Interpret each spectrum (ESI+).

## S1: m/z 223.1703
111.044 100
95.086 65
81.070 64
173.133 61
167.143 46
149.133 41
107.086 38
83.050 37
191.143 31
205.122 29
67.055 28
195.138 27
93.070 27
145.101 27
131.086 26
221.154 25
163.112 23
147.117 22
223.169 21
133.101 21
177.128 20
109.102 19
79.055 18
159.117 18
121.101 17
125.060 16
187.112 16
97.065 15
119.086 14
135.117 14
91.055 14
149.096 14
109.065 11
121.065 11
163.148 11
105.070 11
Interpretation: Ion formula C14H23O2+; adduct and structure open. Confidence 1.00. Observed at 9.5 min.
Annotated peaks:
67.055 C5H7+
79.055 C6H7+
81.070 C6H9+
83.050 C5H7O+
91.055 C7H7+
93.070 C7H9+
95.086 C7H11+
97.065 C6H9O+
105.070 C8H9+
107.086 C8H11+
109.065 C7H9O+
109.102 C8H13+
111.044 C6H7O2+
119.086 C9H11+
121.065 C8H9O+
121.101 C9H13+
125.060 C7H9O2+ loss of C7H14
133.101 C10H13+ loss of C4H10O2
135.117 C10H15+ loss of C4H8O2
145.101 C11H13+ loss of C3H10O2
147.117 C11H15+ loss of C3H8O2
149.096 C10H13O+ loss of C4H10O
149.133 C11H17+ loss of C3H6O2
159.117 C12H15+ loss of C2H8O2
163.112 C11H15O+ loss of C3H8O
163.148 C12H19+ loss of C2H4O2
167.143 C11H19O+ loss of C3H4O
173.133 C13H17+ loss of CH6O2
177.128 C12H17O+ loss of C2H6O
191.143 C13H19O+ loss of CH4O
195.138 C12H19O2+ loss of C2H4
223.169 precursor

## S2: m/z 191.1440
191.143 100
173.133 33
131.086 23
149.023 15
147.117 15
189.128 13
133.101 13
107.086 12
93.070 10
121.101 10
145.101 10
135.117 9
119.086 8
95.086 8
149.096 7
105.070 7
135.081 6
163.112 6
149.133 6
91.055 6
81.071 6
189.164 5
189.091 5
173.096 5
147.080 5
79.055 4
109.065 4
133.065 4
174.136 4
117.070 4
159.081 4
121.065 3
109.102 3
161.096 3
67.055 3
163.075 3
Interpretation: Ion formula C13H19O+; adduct and structure open. Confidence 1.00. Observed at 9.5 min.
Annotated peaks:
67.055 C5H7+
79.055 C6H7+
81.071 C6H9+
91.055 C7H7+
93.070 C7H9+ loss of C6H10O
95.086 C7H11+ loss of C6H8O
105.070 C8H9+ loss of C5H10O
107.086 C8H11+ loss of C5H8O
109.065 C7H9O+ loss of C6H10
109.102 C8H13+ loss of C5H6O
117.070 C9H9+ loss of C4H10O
119.086 C9H11+ loss of C4H8O
121.065 C8H9O+ loss of C5H10
121.101 C9H13+ loss of C4H6O
131.086 C10H11+ loss of C3H8O
133.065 C9H9O+ loss of C4H10
133.101 C10H13+ loss of C3H6O
135.081 C9H11O+ loss of C4H8
135.117 C10H15+ loss of C3H4O
145.101 C11H13+ loss of C2H6O
147.080 C10H11O+ loss of C3H8
147.117 C11H15+ loss of C2H4O
149.096 C10H13O+ loss of C3H6
149.133 C11H17+ loss of C2H2O
161.096 C11H13O+ loss of C2H6
163.112 C11H15O+ loss of C2H4
173.133 C13H17+ loss of H2O
191.143 precursor

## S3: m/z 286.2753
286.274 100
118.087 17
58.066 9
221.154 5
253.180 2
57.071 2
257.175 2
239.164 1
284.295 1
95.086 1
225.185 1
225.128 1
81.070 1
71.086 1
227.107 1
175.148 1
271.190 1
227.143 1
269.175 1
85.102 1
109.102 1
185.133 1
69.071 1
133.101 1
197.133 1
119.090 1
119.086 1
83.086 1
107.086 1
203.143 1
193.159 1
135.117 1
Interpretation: Ion formula C17H36NO2+; adduct and structure open. Confidence 1.00. Observed at 9.5 min.
Annotated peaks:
57.071 C4H9+
58.066 C3H8N+
69.071 C5H9+
71.086 C5H11+
81.070 C6H9+
83.086 C6H11+
85.102 C6H13+
95.086 C7H11+
107.086 C8H11+
109.102 C8H13+
118.087 C5H12NO2+
119.086 C9H11+
133.101 C10H13+
135.117 C10H15+
286.274 precursor

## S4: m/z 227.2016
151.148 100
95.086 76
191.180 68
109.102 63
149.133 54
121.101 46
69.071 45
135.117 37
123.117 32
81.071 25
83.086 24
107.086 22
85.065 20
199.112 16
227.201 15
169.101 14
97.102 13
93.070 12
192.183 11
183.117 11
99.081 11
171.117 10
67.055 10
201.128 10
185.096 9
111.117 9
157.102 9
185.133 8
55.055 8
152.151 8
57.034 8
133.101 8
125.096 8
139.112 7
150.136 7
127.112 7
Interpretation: C14H27O2+; most likely C14H26O2 as [M+H]+. No structure assigned. Confidence 0.93. Observed at 9.6 min.
Annotated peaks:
55.055 C4H7+
57.034 C3H5O+
67.055 C5H7+
69.071 C5H9+
81.071 C6H9+
83.086 C6H11+
85.065 C5H9O+
93.070 C7H9+
95.086 C7H11+
97.102 C7H13+
99.081 C6H11O+
107.086 C8H11+
109.102 C8H13+
111.117 C8H15+
121.101 C9H13+
123.117 C9H15+
125.096 C8H13O+
127.112 C8H15O+
139.112 C9H15O+ loss of C5H12O
149.133 C11H17+ loss of C3H10O2
151.148 C11H19+ loss of C3H8O2
191.180 C14H23+ loss of 2 H2O
227.201 precursor

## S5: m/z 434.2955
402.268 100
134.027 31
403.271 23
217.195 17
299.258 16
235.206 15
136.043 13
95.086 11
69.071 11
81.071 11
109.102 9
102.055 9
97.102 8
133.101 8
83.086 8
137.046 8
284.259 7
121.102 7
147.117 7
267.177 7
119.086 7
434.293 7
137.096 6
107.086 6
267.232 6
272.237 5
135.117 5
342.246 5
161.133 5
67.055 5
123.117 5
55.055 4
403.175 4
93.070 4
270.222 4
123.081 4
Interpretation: C22H44NO5S+; most likely C22H43NO5S as [M+H]+. No structure assigned. Confidence 0.95. Observed at 9.6 min.
Annotated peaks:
55.055 C4H7+
67.055 C5H7+
69.071 C5H9+
81.071 C6H9+
83.086 C6H11+
93.070 C7H9+
95.086 C7H11+
97.102 C7H13+
102.055 C4H8NO2+
107.086 C8H11+
109.102 C8H13+
119.086 C9H11+
121.102 C9H13+
123.081 C8H11O+
123.117 C9H15+
133.101 C10H13+
134.027 C4H8NO2S+
135.117 C10H15+
136.043 C4H10NO2S+
137.096 C9H13O+
147.117 C11H15+
161.133 C12H17+
217.195 C16H25+
235.206 C16H27O+
267.232 C17H31O2+
270.222 C19H28N+
272.237 C19H30N+
284.259 C17H34NO2+
299.258 C18H35O3+
342.246 C19H36NO2S+ loss of C3H8O3
402.268 C21H40NO4S+ loss of CH4O
434.293 precursor

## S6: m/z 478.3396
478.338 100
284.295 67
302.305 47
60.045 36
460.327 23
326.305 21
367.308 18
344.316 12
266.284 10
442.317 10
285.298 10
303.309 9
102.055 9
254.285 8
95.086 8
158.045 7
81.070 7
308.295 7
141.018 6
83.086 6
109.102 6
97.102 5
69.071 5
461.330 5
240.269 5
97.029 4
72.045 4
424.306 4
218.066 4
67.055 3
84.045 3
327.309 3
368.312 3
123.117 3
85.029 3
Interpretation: Ion formula C24H48NO8+; adduct and structure open. Confidence 0.96. Observed at 9.6 min.
Annotated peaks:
60.045 C2H6NO+
67.055 C5H7+
69.071 C5H9+
72.045 C3H6NO+
81.070 C6H9+
83.086 C6H11+
84.045 C4H6NO+
85.029 C4H5O2+
95.086 C7H11+
97.029 C5H5O2+
97.102 C7H13+
102.055 C4H8NO2+
109.102 C8H13+
123.117 C9H15+
141.018 C6H5O4+
158.045 C6H8NO4+
218.066 C8H12NO6+
240.269 C16H34N+
254.285 C17H36N+
266.284 C18H36N+
284.295 C18H38NO+
302.305 C18H40NO2+
308.295 C20H38NO+
326.305 C20H40NO2+
344.316 C20H42NO3+
424.306 C24H42NO5+ loss of 3 H2O
442.317 C24H44NO6+ loss of 2 H2O
460.327 C24H46NO7+ loss of H2O
478.338 precursor

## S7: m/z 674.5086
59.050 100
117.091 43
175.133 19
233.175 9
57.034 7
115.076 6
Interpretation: Best structure, with high confidence: PPG (11), CC(O)COC(C)COC(C)COC(C)COC(C)COC(C)COC(C)COC(C)COC(C)COC(C)COC(C)CO (C33H68O12, [M+NH4]+). Confidence 0.91. Observed at 9.6 min.
Possible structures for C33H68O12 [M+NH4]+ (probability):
0.91 PPG (11), CC(O)COC(C)COC(C)COC(C)COC(C)COC(C)COC(C)COC(C)COC(C)COC(C)COC(C)CO
0.09 other
Annotated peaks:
57.034 C3H5O+
59.050 C3H7O+
115.076 C6H11O2+
117.091 C6H13O2+
175.133 C9H19O3+
233.175 C12H25O4+

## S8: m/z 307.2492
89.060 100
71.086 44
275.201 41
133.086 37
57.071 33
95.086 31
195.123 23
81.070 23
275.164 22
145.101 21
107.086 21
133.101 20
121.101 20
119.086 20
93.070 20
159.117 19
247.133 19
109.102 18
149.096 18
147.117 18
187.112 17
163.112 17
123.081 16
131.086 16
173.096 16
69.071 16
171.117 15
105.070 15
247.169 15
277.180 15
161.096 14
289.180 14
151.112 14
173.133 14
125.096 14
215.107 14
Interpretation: C16H35O5+; most likely C16H34O5 as [M+H]+. No structure assigned. Confidence 0.97. Observed at 9.6 min.
Possible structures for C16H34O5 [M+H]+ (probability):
0.13 CCCCCCCCOCCOCCOCCOCCO
0.87 other
Annotated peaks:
57.071 C4H9+
69.071 C5H9+
71.086 C5H11+
81.070 C6H9+
89.060 C4H9O2+
93.070 C7H9+
95.086 C7H11+
105.070 C8H9+
107.086 C8H11+
109.102 C8H13+
119.086 C9H11+
121.101 C9H13+
123.081 C8H11O+
125.096 C8H13O+
131.086 C10H11+
133.086 C6H13O3+
133.101 C10H13+
145.101 C11H13+
147.117 C11H15+
149.096 C10H13O+
151.112 C10H15O+
159.117 C12H15+
163.112 C11H15O+
195.123 C8H19O5+

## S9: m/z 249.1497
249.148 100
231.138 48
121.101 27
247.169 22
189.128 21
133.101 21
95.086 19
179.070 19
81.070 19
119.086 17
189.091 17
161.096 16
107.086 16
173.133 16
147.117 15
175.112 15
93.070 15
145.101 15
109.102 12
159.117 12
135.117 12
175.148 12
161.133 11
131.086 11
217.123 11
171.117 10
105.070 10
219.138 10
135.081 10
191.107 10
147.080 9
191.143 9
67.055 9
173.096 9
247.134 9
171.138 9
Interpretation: Ion formula C15H21O3+; adduct and structure open. Confidence 1.00. Observed at 9.6 min.
Annotated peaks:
67.055 C5H7+
81.070 C6H9+
93.070 C7H9+
95.086 C7H11+
105.070 C8H9+
107.086 C8H11+
109.102 C8H13+
119.086 C9H11+
121.101 C9H13+
131.086 C10H11+
133.101 C10H13+
135.081 C9H11O+
135.117 C10H15+
145.101 C11H13+
147.080 C10H11O+
147.117 C11H15+
159.117 C12H15+ loss of C3H6O3
161.096 C11H13O+ loss of C4H8O2
161.133 C12H17+ loss of C3H4O3
171.117 C13H15+ loss of C2H6O3
173.096 C12H13O+ loss of C3H8O2
173.133 C13H17+ loss of C2H4O3
175.112 C12H15O+ loss of C3H6O2
175.148 C13H19+ loss of C2H2O3
179.070 C10H11O3+ loss of C5H10
189.091 C12H13O2+ loss of C3H8O
189.128 C13H17O+ loss of C2H4O2
191.107 C12H15O2+ loss of C3H6O
191.143 C13H19O+ loss of C2H2O2
217.123 C14H17O2+ loss of CH4O
219.138 C14H19O2+ loss of CH2O
231.138 C15H19O2+ loss of H2O
249.148 precursor

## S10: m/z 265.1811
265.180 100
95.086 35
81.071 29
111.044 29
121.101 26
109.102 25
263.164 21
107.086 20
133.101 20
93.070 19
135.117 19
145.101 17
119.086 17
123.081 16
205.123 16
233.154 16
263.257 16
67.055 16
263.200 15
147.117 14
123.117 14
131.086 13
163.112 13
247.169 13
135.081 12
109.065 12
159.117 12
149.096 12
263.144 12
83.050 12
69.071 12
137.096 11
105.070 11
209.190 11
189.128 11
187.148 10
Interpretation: Ion formula C16H25O3+; adduct and structure open. Confidence 0.99. Observed at 9.6 min.
Annotated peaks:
67.055 C5H7+
69.071 C5H9+
81.071 C6H9+
83.050 C5H7O+
93.070 C7H9+
95.086 C7H11+
105.070 C8H9+
107.086 C8H11+
109.065 C7H9O+
109.102 C8H13+
111.044 C6H7O2+
119.086 C9H11+
121.101 C9H13+
123.081 C8H11O+
123.117 C9H15+
131.086 C10H11+
133.101 C10H13+
135.081 C9H11O+
135.117 C10H15+
137.096 C9H13O+
145.101 C11H13+
147.117 C11H15+
149.096 C10H13O+
159.117 C12H15+
163.112 C11H15O+
187.148 C14H19+ loss of C2H6O3
189.128 C13H17O+ loss of C3H8O2
205.123 C13H17O2+ loss of C3H8O
209.190 C14H25O+ loss of C2O2
233.154 C15H21O2+ loss of CH4O
247.169 C16H23O2+ loss of H2O
265.180 precursor

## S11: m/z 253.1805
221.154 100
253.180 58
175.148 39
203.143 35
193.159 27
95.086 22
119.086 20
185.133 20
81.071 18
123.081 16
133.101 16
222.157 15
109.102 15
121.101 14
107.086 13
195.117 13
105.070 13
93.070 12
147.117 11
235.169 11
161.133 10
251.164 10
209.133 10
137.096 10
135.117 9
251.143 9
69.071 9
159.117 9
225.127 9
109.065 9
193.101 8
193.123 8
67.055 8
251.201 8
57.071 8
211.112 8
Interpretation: Ion formula C15H25O3+; adduct and structure open. Confidence 1.00. Observed at 9.6 min.
Annotated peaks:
57.071 C4H9+
67.055 C5H7+
69.071 C5H9+
81.071 C6H9+
93.070 C7H9+
95.086 C7H11+
105.070 C8H9+
107.086 C8H11+
109.065 C7H9O+
109.102 C8H13+
119.086 C9H11+
121.101 C9H13+
123.081 C8H11O+
133.101 C10H13+
135.117 C10H15+
137.096 C9H13O+
147.117 C11H15+
159.117 C12H15+ loss of C3H10O3
161.133 C12H17+ loss of C3H8O3
175.148 C13H19+ loss of C2H6O3
185.133 C14H17+ loss of CH8O3
193.123 C12H17O2+ loss of C3H8O
193.159 C13H21O+ loss of C2H4O2
203.143 C14H19O+ loss of CH6O2
221.154 C14H21O2+ loss of CH4O
235.169 C15H23O2+ loss of H2O
253.180 precursor

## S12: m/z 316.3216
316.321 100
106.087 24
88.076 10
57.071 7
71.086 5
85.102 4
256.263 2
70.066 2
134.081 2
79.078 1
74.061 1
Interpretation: Ion formula C19H42NO2+; adduct and structure open. Confidence 1.00. Observed at 9.6 min.
Annotated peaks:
57.071 C4H9+
71.086 C5H11+
85.102 C6H13+
256.263 C16H34NO+ loss of C3H8O
316.321 precursor

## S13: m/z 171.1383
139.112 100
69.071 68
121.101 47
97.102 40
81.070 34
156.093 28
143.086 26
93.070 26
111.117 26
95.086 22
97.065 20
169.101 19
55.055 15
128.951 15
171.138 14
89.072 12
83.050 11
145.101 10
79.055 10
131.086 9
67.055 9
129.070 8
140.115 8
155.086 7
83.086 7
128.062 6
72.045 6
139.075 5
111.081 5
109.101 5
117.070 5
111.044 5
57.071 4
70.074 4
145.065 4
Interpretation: Ion formula C10H19O2+; adduct and structure open. Confidence 1.00. Observed at 9.6 min.
Annotated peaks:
55.055 C4H7+
57.071 C4H9+
67.055 C5H7+
69.071 C5H9+
79.055 C6H7+ loss of C4H12O2
81.070 C6H9+ loss of C4H10O2
83.050 C5H7O+ loss of C5H12O
83.086 C6H11+ loss of C4H8O2
93.070 C7H9+ loss of C3H10O2
95.086 C7H11+ loss of C3H8O2
97.065 C6H9O+ loss of C4H10O
97.102 C7H13+ loss of C3H6O2
109.101 C8H13+ loss of C2H6O2
111.081 C7H11O+ loss of C3H8O
111.117 C8H15+ loss of C2H4O2
121.101 C9H13+ loss of CH6O2
139.112 C9H15O+ loss of CH4O
171.138 precursor

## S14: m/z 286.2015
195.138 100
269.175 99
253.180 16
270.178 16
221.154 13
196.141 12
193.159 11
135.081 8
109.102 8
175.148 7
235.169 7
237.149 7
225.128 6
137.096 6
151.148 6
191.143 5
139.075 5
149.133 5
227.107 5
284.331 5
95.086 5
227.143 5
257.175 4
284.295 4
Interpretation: Ion formula C15H28NO4+; adduct and structure open. Confidence 1.00. Observed at 9.6 min.
Annotated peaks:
95.086 C7H11+
109.102 C8H13+
135.081 C9H11O+
137.096 C9H13O+
139.075 C8H11O2+
149.133 C11H17+
151.148 C11H19+
175.148 C13H19+
191.143 C13H19O+ loss of C2H9NO3
193.159 C13H21O+ loss of C2H7NO3
195.138 C12H19O2+ loss of C3H9NO2
221.154 C14H21O2+ loss of CH7NO2
237.149 C14H21O3+ loss of CH7NO
257.175 C14H25O4+ loss of CH3N
269.175 C15H25O4+ loss of NH3

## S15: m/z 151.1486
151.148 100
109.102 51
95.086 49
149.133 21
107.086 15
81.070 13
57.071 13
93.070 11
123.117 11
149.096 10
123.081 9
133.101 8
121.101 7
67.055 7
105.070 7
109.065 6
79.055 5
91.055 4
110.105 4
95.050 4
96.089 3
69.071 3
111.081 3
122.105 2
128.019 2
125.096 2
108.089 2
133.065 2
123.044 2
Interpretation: Ion formula C11H19+; adduct and structure open. Confidence 1.00. Observed at 9.6 min.
Annotated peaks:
57.071 C4H9+ loss of C7H10
67.055 C5H7+ loss of C6H12
69.071 C5H9+ loss of C6H10
79.055 C6H7+ loss of C5H12
81.070 C6H9+ loss of C5H10
93.070 C7H9+ loss of C4H10
95.086 C7H11+ loss of C4H8
107.086 C8H11+ loss of C3H8
109.102 C8H13+ loss of C3H6
121.101 C9H13+ loss of C2H6
123.117 C9H15+ loss of C2H4
151.148 precursor

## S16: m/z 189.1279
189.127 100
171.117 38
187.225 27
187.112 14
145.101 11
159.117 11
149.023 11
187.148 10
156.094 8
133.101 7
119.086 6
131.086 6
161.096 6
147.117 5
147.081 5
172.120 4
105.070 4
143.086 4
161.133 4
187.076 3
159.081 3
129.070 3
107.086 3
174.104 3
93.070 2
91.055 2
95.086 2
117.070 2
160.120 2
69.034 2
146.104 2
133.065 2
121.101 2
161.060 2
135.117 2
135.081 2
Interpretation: Ion formula C13H17O+; adduct and structure open. Confidence 0.99. Observed at 9.7 min.
Annotated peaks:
69.034 C4H5O+
91.055 C7H7+ loss of C6H10O
93.070 C7H9+ loss of C6H8O
95.086 C7H11+ loss of C6H6O
105.070 C8H9+ loss of C5H8O
107.086 C8H11+ loss of C5H6O
117.070 C9H9+ loss of C4H8O
119.086 C9H11+ loss of C4H6O
121.101 C9H13+ loss of C4H4O
129.070 C10H9+ loss of C3H8O
131.086 C10H11+ loss of C3H6O
133.065 C9H9O+ loss of C4H8
133.101 C10H13+ loss of C3H4O
135.081 C9H11O+ loss of C4H6
135.117 C10H15+ loss of C3H2O
143.086 C11H11+ loss of C2H6O
145.101 C11H13+ loss of C2H4O
147.081 C10H11O+ loss of C3H6
147.117 C11H15+ loss of C2H2O
156.094 C12H12+•
159.081 C11H11O+ loss of C2H6
159.117 C12H15+ loss of CH2O
161.096 C11H13O+ loss of C2H4
161.133 C12H17+ loss of CO
171.117 C13H15+ loss of H2O
189.127 precursor

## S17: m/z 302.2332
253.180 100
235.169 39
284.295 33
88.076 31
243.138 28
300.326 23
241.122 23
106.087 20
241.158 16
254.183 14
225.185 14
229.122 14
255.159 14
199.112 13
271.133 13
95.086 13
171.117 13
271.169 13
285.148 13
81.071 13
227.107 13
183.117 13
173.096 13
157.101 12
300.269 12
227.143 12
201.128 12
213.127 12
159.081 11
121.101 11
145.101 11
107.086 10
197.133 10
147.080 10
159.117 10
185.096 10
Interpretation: Ion formula C16H32NO4+; adduct and structure open. Confidence 0.99. Observed at 9.7 min.
Annotated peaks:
81.071 C6H9+
95.086 C7H11+
107.086 C8H11+
121.101 C9H13+
145.101 C11H13+
147.080 C10H11O+
157.101 C12H13+
159.081 C11H11O+
159.117 C12H15+
171.117 C13H15+
225.185 C14H25O2+ loss of C2H7NO2
235.169 C15H23O2+ loss of CH9NO2
253.180 C15H25O3+ loss of CH7NO

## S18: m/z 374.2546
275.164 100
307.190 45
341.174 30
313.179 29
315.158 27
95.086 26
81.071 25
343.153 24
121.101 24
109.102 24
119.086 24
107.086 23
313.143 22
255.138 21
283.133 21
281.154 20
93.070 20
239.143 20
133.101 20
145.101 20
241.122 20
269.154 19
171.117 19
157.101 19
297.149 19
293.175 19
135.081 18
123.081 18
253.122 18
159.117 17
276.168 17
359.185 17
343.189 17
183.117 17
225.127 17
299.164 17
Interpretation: C19H36NO6+; most likely C19H32O6 as [M+NH4]+. No structure assigned. Confidence 0.90. Observed at 9.7 min.
Annotated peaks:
81.071 C6H9+
93.070 C7H9+
95.086 C7H11+
107.086 C8H11+
109.102 C8H13+
119.086 C9H11+
121.101 C9H13+
123.081 C8H11O+
133.101 C10H13+
135.081 C9H11O+
145.101 C11H13+
157.101 C12H13+
159.117 C12H15+
171.117 C13H15+
183.117 C14H15+
275.164 C17H23O3+ loss of C2H13NO3
293.175 C17H25O4+ loss of C2H11NO2
307.190 C18H27O4+ loss of CH9NO2

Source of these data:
Listed for the study as a whole: Synechococcus, environmental samples
Acquired on: Q Exactive HF-X
Preparation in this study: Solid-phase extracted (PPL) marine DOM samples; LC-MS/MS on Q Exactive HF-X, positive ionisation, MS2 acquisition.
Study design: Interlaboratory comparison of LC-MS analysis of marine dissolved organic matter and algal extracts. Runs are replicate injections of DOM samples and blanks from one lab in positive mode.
Method: positive mode, MS2, Q Exactive HF-X
Dataset: DOM Interlab-LCMS 2021 - lab 18
